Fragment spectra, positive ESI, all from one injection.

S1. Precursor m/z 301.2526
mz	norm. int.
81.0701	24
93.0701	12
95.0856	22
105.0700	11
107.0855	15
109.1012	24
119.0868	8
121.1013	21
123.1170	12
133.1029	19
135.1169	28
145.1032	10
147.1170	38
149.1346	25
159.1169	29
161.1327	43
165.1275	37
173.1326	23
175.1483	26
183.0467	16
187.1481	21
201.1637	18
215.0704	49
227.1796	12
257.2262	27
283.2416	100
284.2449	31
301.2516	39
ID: Composition C21H33O+; not identified further. Estimated probability 1.00. It comes off at 197 s.
Peak assignments: 301.2516 C21H33O+ (precursor) | 283.2416 C21H31+ (loss of H2O) | 257.2262 C19H29+ (loss of C2H4O) | 227.1796 C17H23+ (loss of C4H10O) | 201.1637 C15H21+ | 187.1481 C14H19+ | 175.1483 C13H19+ | 173.1326 C13H17+ | 165.1275 C11H17O+ | 161.1327 C12H17+ | 159.1169 C12H15+ | 147.1170 C11H15+ | 135.1169 C10H15+ | 123.1170 C9H15+ | 121.1013 C9H13+ | 109.1012 C8H13+ | 107.0855 C8H11+ | 105.0700 C8H9+ | 95.0856 C7H11+ | 93.0701 C7H9+ | 81.0701 C6H9+

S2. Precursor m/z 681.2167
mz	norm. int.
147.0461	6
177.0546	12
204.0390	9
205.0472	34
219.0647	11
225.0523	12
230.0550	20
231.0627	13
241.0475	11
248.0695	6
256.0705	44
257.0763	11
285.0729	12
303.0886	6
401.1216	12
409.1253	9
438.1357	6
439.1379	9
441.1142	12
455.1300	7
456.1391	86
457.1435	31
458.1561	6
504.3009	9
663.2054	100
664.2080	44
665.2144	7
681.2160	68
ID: C33H38NaO14+; most likely C33H38O14 as [M+Na]+. No structure assigned. Estimated probability 0.95. It comes off at 198 s.
Peak assignments: 681.2160 C33H38NaO14+ (precursor) | 663.2054 C33H36NaO13+ (loss of H2O) | 455.1300 C22H24NaO9+ | 441.1142 C21H22NaO9+ | 409.1253 C21H22NaO7+ | 285.0729 C14H14NaO5+ | 256.0705 C13H13NaO4+• | 241.0475 C12H10NaO4+ | 231.0627 C11H12NaO4+ | 230.0550 C11H11NaO4+• | 225.0523 C12H10NaO3+ | 219.0647 C12H11O4+ | 205.0472 C9H10NaO4+ | 177.0546 C10H9O3+

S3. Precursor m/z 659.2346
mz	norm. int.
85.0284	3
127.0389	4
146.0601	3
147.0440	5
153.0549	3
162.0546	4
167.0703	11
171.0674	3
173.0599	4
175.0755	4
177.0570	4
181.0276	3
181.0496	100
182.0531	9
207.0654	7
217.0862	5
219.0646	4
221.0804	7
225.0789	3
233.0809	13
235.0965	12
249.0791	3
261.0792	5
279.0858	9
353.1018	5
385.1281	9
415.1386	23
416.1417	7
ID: C33H39O14+; most likely C33H38O14 as [M+H]+. No structure assigned. Class: Furanoid lignans. Estimated probability 0.96. It comes off at 202 s.
Peak assignments: 415.1386 C22H23O8+ | 385.1281 C21H21O7+ | 353.1018 C20H17O6+ | 279.0858 C14H15O6+ | 235.0965 C13H15O4+ | 233.0809 C13H13O4+ | 221.0804 C12H13O4+ | 219.0646 C12H11O4+ | 217.0862 C13H13O3+ | 207.0654 C11H11O4+ | 181.0496 C9H9O4+ | 167.0703 C9H11O3+ | 147.0440 C9H7O2+

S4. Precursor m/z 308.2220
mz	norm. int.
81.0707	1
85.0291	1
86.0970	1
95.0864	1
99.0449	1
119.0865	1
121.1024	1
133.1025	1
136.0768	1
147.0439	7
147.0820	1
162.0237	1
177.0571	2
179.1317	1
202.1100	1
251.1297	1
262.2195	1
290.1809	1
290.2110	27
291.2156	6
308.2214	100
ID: C18H30NO3+; most likely C18H29NO3 as [M+H]+. No structure assigned. Estimated probability 0.94. It comes off at 204 s.
Ranked candidates for C18H29NO3 [M+H]+: 1-hydroxy-12-(5-hydroxy-6-methylpyridin-2-yl)dodecan-6-one, Cc1nc(CCCCCCC(=O)CCCCCO)ccc1O: 6% | 12-(4-hydroxyanilino)dodecanoic acid, O=C(O)CCCCCCCCCCCNc1ccc(O)cc1: 4% | O=C(O)CC1(CN2CC3(CCCCC3)CC2=O)CCCCC1: 3% | not listed: 87%
Peak assignments: 308.2214 C18H30NO3+ (precursor) | 290.2110 C18H28NO2+ (loss of H2O) | 147.0439 C9H7O2+

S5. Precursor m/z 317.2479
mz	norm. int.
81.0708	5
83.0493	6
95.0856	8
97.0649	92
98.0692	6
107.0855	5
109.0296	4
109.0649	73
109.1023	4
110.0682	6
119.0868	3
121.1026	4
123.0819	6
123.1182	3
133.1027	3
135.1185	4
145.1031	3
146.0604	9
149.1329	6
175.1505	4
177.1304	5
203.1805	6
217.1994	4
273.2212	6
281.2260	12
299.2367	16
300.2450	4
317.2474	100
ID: Composition C21H33O2+; not identified further. Class: Steroids and steroid derivatives. Estimated probability 1.00. It comes off at 205 s.
Peak assignments: 317.2474 C21H33O2+ (precursor) | 299.2367 C21H31O+ (loss of H2O) | 281.2260 C21H29+ (loss of 2 H2O) | 273.2212 C19H29O+ (loss of C2H4O) | 203.1805 C15H23+ | 149.1329 C11H17+ | 109.0649 C7H9O+ | 107.0855 C8H11+ | 97.0649 C6H9O+ | 95.0856 C7H11+ | 83.0493 C5H7O+ | 81.0708 C6H9+

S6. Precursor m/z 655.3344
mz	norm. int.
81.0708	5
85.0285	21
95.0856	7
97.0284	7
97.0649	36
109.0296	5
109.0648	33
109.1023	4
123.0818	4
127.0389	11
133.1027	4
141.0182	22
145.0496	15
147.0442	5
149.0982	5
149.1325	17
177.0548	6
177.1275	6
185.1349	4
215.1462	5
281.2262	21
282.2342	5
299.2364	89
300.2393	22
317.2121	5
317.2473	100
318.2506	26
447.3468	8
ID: C33H51O13+; most likely C33H50O13 as [M+H]+. No structure assigned. Class: Steroids and steroid derivatives. Estimated probability 0.99. It comes off at 205 s.
Peak assignments: 447.3468 C28H47O4+ | 317.2473 C21H33O2+ | 317.2121 C20H29O3+ | 299.2364 C21H31O+ | 281.2262 C21H29+ | 177.1275 C12H17O+ | 177.0548 C10H9O3+ | 149.1325 C11H17+ | 147.0442 C9H7O2+ | 145.0496 C6H9O4+ | 141.0182 C6H5O4+ | 127.0389 C6H7O3+ | 109.0648 C7H9O+ | 97.0649 C6H9O+ | 97.0284 C5H5O2+ | 95.0856 C7H11+ | 85.0285 C4H5O2+ | 81.0708 C6H9+

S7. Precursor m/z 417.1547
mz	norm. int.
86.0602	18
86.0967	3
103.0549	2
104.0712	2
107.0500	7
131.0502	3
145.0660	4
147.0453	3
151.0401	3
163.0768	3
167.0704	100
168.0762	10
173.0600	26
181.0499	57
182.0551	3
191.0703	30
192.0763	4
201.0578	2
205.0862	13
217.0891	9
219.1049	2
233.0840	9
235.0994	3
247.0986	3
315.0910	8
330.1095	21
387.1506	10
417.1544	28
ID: Composition C22H25O8+; not identified further. Class: Furanoid lignans. Estimated probability 1.00. It comes off at 213 s.
Peak assignments: 417.1544 C22H25O8+ (precursor) | 330.1095 C18H18O6+• | 205.0862 C12H13O3+ | 191.0703 C11H11O3+ | 181.0499 C9H9O4+ | 173.0600 C11H9O2+ | 167.0704 C9H11O3+ | 107.0500 C7H7O+

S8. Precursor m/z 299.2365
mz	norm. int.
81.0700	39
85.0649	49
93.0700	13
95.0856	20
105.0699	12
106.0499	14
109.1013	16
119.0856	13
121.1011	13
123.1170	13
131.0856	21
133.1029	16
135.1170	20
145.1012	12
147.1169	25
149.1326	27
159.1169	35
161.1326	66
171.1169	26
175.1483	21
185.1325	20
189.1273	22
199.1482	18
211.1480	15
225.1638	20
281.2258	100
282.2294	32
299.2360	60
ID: Composition C21H31O+; not identified further. Class: Steroids and steroid derivatives. Estimated probability 1.00. It comes off at 215 s.
Peak assignments: 299.2360 C21H31O+ (precursor) | 281.2258 C21H29+ (loss of H2O) | 225.1638 C17H21+ (loss of C4H10O) | 211.1480 C16H19+ (loss of C5H12O) | 199.1482 C15H19+ | 189.1273 C13H17O+ | 185.1325 C14H17+ | 175.1483 C13H19+ | 171.1169 C13H15+ | 161.1326 C12H17+ | 159.1169 C12H15+ | 149.1326 C11H17+ | 147.1169 C11H15+ | 145.1012 C11H13+ | 135.1170 C10H15+ | 131.0856 C10H11+ | 123.1170 C9H15+ | 121.1011 C9H13+ | 119.0856 C9H11+ | 109.1013 C8H13+ | 105.0699 C8H9+ | 95.0856 C7H11+ | 93.0700 C7H9+ | 85.0649 C5H9O+ | 81.0700 C6H9+

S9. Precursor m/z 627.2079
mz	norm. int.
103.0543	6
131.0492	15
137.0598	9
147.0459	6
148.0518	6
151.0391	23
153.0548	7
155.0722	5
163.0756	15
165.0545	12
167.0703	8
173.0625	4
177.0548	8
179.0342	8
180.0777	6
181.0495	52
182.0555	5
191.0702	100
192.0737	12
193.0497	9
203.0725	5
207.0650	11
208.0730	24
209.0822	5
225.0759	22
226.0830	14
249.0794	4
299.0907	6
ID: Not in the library, but it fragments like HDPP-syringaresinol (COc1cc(C(=O)C(CO)Oc2c(OC)cc(C3OCC4C(c5cc(OC)c(O)c(OC)c5)OCC34)cc2OC)cc(OC)c1O) offset by -16.0313 = -CH4. 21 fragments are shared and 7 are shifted. Likely C32H34O13, observed as [M+H]+. The scaffold is a hypothesis. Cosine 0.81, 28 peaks. It comes off at 220 s.
Peak assignments: 226.0830 C11H14O5+• | 225.0759 C11H13O5+ | 209.0822 C11H13O4+ | 208.0730 C11H12O4+• | 207.0650 C11H11O4+ | 193.0497 C10H9O4+ | 191.0702 C11H11O3+ | 181.0495 C9H9O4+ | 179.0342 C9H7O4+ | 177.0548 C10H9O3+ | 167.0703 C9H11O3+ | 165.0545 C9H9O3+ | 163.0756 C10H11O2+ | 153.0548 C8H9O3+ | 151.0391 C8H7O3+ | 137.0598 C8H9O2+ | 131.0492 C9H7O+ | 103.0543 C8H7+

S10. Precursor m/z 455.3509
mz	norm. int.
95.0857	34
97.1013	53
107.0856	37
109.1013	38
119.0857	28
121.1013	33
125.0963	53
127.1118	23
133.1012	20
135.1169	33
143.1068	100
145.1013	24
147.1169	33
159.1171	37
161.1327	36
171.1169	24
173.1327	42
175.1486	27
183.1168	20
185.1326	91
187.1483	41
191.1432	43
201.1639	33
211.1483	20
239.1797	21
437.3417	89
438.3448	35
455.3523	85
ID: Composition C30H47O3+; not identified further. Estimated probability 1.00. It comes off at 229 s.
Peak assignments: 455.3523 C30H47O3+ (precursor) | 437.3417 C30H45O2+ (loss of H2O) | 239.1797 C18H23+ | 211.1483 C16H19+ | 201.1639 C15H21+ | 191.1432 C13H19O+ | 187.1483 C14H19+ | 185.1326 C14H17+ | 183.1168 C14H15+ | 175.1486 C13H19+ | 173.1327 C13H17+ | 171.1169 C13H15+ | 161.1327 C12H17+ | 159.1171 C12H15+ | 147.1169 C11H15+ | 145.1013 C11H13+ | 143.1068 C8H15O2+ | 135.1169 C10H15+ | 133.1012 C10H13+ | 127.1118 C8H15O+ | 125.0963 C8H13O+ | 121.1013 C9H13+ | 119.0857 C9H11+ | 109.1013 C8H13+ | 107.0856 C8H11+ | 97.1013 C7H13+ | 95.0857 C7H11+

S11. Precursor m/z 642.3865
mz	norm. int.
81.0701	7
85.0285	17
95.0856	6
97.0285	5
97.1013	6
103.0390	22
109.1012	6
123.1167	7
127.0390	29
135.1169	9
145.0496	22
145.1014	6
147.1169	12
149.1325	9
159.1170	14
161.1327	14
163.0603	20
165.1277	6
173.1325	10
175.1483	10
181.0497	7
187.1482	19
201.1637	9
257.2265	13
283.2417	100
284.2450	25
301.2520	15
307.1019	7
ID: C33H56NO11+; most likely C33H52O11 as [M+NH4]+. No structure assigned. Estimated probability 0.95. It comes off at 229 s.
Peak assignments: 307.1019 C12H19O9+ | 301.2520 C21H33O+ | 283.2417 C21H31+ | 257.2265 C19H29+ | 201.1637 C15H21+ | 187.1482 C14H19+ | 181.0497 C9H9O4+ | 175.1483 C13H19+ | 173.1325 C13H17+ | 165.1277 C11H17O+ | 163.0603 C6H11O5+ | 161.1327 C12H17+ | 159.1170 C12H15+ | 149.1325 C11H17+ | 147.1169 C11H15+ | 145.1014 C11H13+ | 145.0496 C6H9O4+ | 135.1169 C10H15+ | 127.0390 C6H7O3+ | 123.1167 C9H15+ | 109.1012 C8H13+ | 103.0390 C4H7O3+ | 97.1013 C7H13+ | 97.0285 C5H5O2+ | 95.0856 C7H11+ | 85.0285 C4H5O2+ | 81.0701 C6H9+

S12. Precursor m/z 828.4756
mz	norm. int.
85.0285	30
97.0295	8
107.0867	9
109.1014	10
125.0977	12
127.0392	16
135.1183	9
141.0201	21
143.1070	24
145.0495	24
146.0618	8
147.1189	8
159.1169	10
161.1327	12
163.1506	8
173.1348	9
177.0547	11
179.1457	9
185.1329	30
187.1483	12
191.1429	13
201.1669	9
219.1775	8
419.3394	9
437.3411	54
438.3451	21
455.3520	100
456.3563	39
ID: Composition C42H70NO15+; not identified further. Estimated probability 0.93. It comes off at 231 s.
Peak assignments: 455.3520 C30H47O3+ | 437.3411 C30H45O2+ | 191.1429 C13H19O+ | 187.1483 C14H19+ | 185.1329 C14H17+ | 177.0547 C10H9O3+ | 161.1327 C12H17+ | 159.1169 C12H15+ | 145.0495 C6H9O4+ | 143.1070 C8H15O2+ | 127.0392 C6H7O3+ | 109.1014 C8H13+ | 85.0285 C4H5O2+

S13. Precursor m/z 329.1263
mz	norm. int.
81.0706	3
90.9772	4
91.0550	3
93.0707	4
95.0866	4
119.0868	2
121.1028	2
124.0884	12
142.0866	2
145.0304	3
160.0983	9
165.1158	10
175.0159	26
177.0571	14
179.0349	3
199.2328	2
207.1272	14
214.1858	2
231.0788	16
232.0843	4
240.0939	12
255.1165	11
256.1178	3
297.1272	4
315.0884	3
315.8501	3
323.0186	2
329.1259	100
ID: C19H18N2NaO2+; most likely C19H18N2O2 as [M+Na]+. No structure assigned. Class: Indoles and derivatives. This ion alone may not settle the call. Estimated probability 0.90. It comes off at 231 s.
Peak assignments: 329.1259 C19H18N2NaO2+ (precursor) | 240.0939 C19H12+• | 231.0788 C15H12NaO+ (loss of C4H6N2O) | 179.0349 C10H6NNaO+• | 177.0571 C13H7N+• | 142.0866 C7H12NO2+ | 93.0707 C7H9+ | 91.0550 C7H7+ | 81.0706 C6H9+

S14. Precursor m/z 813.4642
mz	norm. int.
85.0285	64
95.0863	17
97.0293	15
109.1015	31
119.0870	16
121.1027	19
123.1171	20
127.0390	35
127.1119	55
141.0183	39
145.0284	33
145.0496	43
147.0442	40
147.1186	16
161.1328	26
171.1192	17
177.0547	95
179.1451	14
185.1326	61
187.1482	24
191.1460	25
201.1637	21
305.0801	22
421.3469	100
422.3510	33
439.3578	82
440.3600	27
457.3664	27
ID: C42H69O15+; most likely C42H68O15 as [M+H]+. No structure assigned. Class: Steroids and steroid derivatives. Estimated probability 0.91. It comes off at 236 s.
Peak assignments: 457.3664 C30H49O3+ | 439.3578 C30H47O2+ | 421.3469 C30H45O+ | 305.0801 C19H13O4+ | 201.1637 C15H21+ | 187.1482 C14H19+ | 185.1326 C14H17+ | 177.0547 C10H9O3+ | 161.1328 C12H17+ | 147.0442 C9H7O2+ | 145.0496 C6H9O4+ | 145.0284 C9H5O2+ | 141.0183 C6H5O4+ | 127.1119 C8H15O+ | 127.0390 C6H7O3+ | 123.1171 C9H15+ | 109.1015 C8H13+ | 97.0293 C5H5O2+ | 95.0863 C7H11+ | 85.0285 C4H5O2+

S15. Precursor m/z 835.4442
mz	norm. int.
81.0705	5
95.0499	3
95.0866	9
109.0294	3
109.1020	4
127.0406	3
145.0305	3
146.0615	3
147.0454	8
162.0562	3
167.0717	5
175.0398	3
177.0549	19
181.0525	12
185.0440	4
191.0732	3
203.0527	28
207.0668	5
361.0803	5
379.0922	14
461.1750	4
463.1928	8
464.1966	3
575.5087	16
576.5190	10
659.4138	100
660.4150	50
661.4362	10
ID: C42H68NaO15+; most likely C42H68O15 as [M+Na]+. No structure assigned. Estimated probability 0.96. It comes off at 236 s.
Peak assignments: 659.4138 C36H60NaO9+ | 463.1928 C22H32NaO9+ | 203.0527 C6H12NaO6+ | 177.0549 C10H9O3+ | 81.0705 C6H9+

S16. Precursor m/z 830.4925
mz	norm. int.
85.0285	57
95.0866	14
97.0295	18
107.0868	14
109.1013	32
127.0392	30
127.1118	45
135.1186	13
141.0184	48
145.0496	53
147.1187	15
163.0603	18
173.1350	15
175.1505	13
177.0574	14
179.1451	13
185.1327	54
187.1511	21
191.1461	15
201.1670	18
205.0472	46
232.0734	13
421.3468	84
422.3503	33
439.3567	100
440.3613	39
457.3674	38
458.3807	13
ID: Composition C42H72NO15+; not identified further. Estimated probability 0.93. It comes off at 237 s.
Peak assignments: 457.3674 C30H49O3+ | 439.3567 C30H47O2+ | 421.3468 C30H45O+ | 232.0734 C13H12O4+• | 185.1327 C14H17+ | 177.0574 C13H7N+• | 163.0603 C6H11O5+ | 145.0496 C6H9O4+ | 141.0184 C6H5O4+ | 127.1118 C8H15O+ | 127.0392 C6H7O3+ | 109.1013 C8H13+ | 95.0866 C7H11+ | 85.0285 C4H5O2+

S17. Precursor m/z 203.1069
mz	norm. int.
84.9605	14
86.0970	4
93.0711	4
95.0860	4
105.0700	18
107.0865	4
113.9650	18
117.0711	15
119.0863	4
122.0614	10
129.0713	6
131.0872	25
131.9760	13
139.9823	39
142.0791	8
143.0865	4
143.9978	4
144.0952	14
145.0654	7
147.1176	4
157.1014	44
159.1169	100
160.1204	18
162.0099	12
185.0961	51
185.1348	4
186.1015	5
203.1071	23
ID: Composition C13H15O2+; not identified further. Estimated probability 0.99. It comes off at 239 s.
Peak assignments: 203.1071 C13H15O2+ (precursor) | 185.0961 C13H13O+ (loss of H2O) | 159.1169 C12H15+ (loss of CO2) | 157.1014 C12H13+ (loss of CH2O2) | 145.0654 C10H9O+ (loss of C3H6O) | 143.0865 C11H11+ (loss of C2H4O2) | 107.0865 C8H11+ (loss of C5H4O2) | 105.0700 C8H9+ (loss of C5H6O2)

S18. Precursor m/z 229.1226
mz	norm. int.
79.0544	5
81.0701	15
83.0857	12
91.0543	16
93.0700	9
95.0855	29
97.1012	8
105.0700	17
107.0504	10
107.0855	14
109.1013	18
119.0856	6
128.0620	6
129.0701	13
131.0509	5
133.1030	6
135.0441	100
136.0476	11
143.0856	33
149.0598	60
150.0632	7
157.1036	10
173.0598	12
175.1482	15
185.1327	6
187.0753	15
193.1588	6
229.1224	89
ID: Composition C15H17O2+; not identified further. Estimated probability 0.99. It comes off at 243 s.
Peak assignments: 229.1224 C15H17O2+ (precursor) | 187.0753 C12H11O2+ (loss of C3H6) | 185.1327 C14H17+ (loss of CO2) | 173.0598 C11H9O2+ (loss of C4H8) | 149.0598 C9H9O2+ (loss of C6H8) | 143.0856 C11H11+ (loss of C4H6O2) | 135.0441 C8H7O2+ (loss of C7H10) | 129.0701 C10H9+ | 119.0856 C9H11+ | 109.1013 C8H13+ | 107.0855 C8H11+ | 105.0700 C8H9+ | 97.1012 C7H13+ | 95.0855 C7H11+ | 93.0700 C7H9+ | 91.0543 C7H7+ | 83.0857 C6H11+ | 81.0701 C6H9+ | 79.0544 C6H7+

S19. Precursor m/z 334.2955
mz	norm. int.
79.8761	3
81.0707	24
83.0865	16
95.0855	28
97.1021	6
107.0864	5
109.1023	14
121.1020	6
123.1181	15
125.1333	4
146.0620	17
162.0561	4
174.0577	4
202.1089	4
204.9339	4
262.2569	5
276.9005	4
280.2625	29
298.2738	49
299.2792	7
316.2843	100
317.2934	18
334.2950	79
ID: C18H40NO4+; most likely C18H39NO4 as [M+H]+. No structure assigned. Estimated probability 0.78. It comes off at 248 s.
Peak assignments: 334.2950 C18H40NO4+ (precursor) | 316.2843 C18H38NO3+ (loss of H2O) | 298.2738 C18H36NO2+ (loss of 2 H2O) | 280.2625 C18H34NO+ (loss of 3 H2O) | 121.1020 C9H13+ | 107.0864 C8H11+ | 97.1021 C7H13+ | 95.0855 C7H11+ | 83.0865 C6H11+ | 81.0707 C6H9+

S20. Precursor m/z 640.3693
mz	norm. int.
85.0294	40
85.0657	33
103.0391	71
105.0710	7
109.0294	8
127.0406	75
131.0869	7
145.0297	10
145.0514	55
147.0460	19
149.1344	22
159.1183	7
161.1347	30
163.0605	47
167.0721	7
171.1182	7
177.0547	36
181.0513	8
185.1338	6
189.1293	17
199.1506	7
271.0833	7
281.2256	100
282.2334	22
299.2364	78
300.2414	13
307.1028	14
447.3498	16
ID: Composition C33H54NO11+; not identified further. Estimated probability 0.90. It comes off at 248 s.
Peak assignments: 447.3498 C31H45NO+• | 307.1028 C12H19O9+ | 299.2364 C21H31O+ | 282.2334 C21H30+• | 281.2256 C21H29+ | 177.0547 C10H9O3+ | 163.0605 C6H11O5+ | 109.0294 C6H5O2+ | 103.0391 C4H7O3+ | 85.0657 C5H9O+ | 85.0294 C4H5O2+

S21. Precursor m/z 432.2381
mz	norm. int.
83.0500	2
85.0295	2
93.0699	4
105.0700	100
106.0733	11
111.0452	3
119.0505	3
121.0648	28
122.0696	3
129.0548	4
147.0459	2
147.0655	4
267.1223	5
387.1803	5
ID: C24H34NO6+; most likely C24H30O6 as [M+NH4]+. No structure assigned. Estimated probability 0.98. It comes off at 266 s.
Peak assignments: 387.1803 C22H27O6+ (loss of C2H7N) | 267.1223 C14H19O5+ | 129.0548 C6H9O3+ | 121.0648 C8H9O+ | 105.0700 C8H9+

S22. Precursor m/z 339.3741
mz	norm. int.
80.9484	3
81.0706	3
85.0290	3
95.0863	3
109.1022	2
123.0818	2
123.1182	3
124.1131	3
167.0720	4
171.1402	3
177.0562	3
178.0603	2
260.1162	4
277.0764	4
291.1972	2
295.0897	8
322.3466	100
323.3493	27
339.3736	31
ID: C22H47N2+; most likely C22H46N2 as [M+H]+. No structure assigned. Class: Organonitrogen compounds. Estimated probability 0.95. It comes off at 267 s.
Ranked candidates for C22H46N2 [M+H]+: N'-[(Z)-octadec-9-enyl]butane-1,4-diamine, CCCCCCCCC=CCCCCCCCCNCCCCN: 46% | CCCCCCCCC=CCCCCCCCCCNCCCN (in silico): 4% | not listed: 50%
Peak assignments: 339.3736 C22H47N2+ (precursor) | 322.3466 C22H44N+ (loss of NH3)

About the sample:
Organism or sample type: Zea mays with Bacillus subtilis
Acquired on: Q-Exactive
Preparation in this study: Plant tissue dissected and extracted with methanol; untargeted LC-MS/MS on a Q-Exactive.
Run details: treatment: Bacillus subtilis inoculation; extract: methanol; material: corn plant tissue
Study: Corn-Bacillus Interaction V
Accession: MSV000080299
